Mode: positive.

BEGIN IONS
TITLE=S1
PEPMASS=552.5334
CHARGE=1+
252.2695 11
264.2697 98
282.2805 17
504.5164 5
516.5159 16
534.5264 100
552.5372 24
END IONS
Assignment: ceramide; Cer 18:1;O2/17:0; C35H69NO3; [M+H]+. Double-bond positions are not determined. Observed at 6.9 min.
Peak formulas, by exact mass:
  552.5372 = C35H70NO3+ precursor
  534.5264 = C35H68NO2+ (H2O lost)
  516.5159 = C35H66NO+ (2 H2O lost)
  504.5164 = C34H66NO+ (CH4O2 lost)
  282.2805 = C18H36NO+
  264.2697 = C18H34N+
  252.2695 = C17H34N+

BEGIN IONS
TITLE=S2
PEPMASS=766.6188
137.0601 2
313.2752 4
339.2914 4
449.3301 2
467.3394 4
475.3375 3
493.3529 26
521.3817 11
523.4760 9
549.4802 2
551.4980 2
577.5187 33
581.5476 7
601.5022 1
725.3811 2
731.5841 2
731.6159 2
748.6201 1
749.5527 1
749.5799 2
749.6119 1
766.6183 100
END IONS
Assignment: Unassigned. Observed at 7.5 min.

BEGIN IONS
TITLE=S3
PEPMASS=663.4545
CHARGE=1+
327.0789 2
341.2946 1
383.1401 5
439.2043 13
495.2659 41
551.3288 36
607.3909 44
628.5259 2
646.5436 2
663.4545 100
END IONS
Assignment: [M+H]+ of Tris(2,4-di-tert-butylphenyl)phosphate (C42H63O4P); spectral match. CC(C)(C)c1cc(C(C)(C)C)ccc1OP(=O)(Oc1ccc(C(C)(C)C)cc1C(C)(C)C)Oc1ccc(C(C)(C)C)cc1C(C)(C)C. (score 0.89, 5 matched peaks). Observed at 7.5 min.
Peak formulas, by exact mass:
  663.4545 = C42H64O4P+ precursor
  607.3909 = C38H56O4P+ (C4H8 lost)
  551.3288 = C34H48O4P+ (C8H16 lost)
  495.2659 = C30H40O4P+ (C12H24 lost)
  439.2043 = C26H32O4P+
  383.1401 = C22H24O4P+

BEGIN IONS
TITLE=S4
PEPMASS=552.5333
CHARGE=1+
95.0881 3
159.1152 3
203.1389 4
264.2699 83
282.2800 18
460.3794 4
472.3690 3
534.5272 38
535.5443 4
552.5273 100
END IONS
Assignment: Cer 18:1;O2/17:0, C35H69NO3, [M+H]+; ceramide by its class-specific fragments. Observed at 7.6 min.
Peak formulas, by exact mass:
  534.5272 = C35H68NO2+ (H2O lost)
  282.2800 = C18H36NO+
  264.2699 = C18H34N+

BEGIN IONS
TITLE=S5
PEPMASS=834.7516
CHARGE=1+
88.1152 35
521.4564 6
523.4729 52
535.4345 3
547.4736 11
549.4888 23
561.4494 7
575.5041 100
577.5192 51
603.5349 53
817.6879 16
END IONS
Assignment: triacylglycerol; TG 49:2; C52H96O6; [M+NH4]+. Observed at 9.5 min.
Peak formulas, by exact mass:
  603.5349 = C39H71O4+
  577.5192 = C37H69O4+
  575.5041 = C37H67O4+
  549.4888 = C35H65O4+
  547.4736 = C35H63O4+
  523.4729 = C33H63O4+
  521.4564 = C33H61O4+

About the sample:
Organism or sample type: Homo sapiens
Dose: 1 uM
Method: positive ion mode
Material: white adipose tissue
Time: 7 days
Dataset: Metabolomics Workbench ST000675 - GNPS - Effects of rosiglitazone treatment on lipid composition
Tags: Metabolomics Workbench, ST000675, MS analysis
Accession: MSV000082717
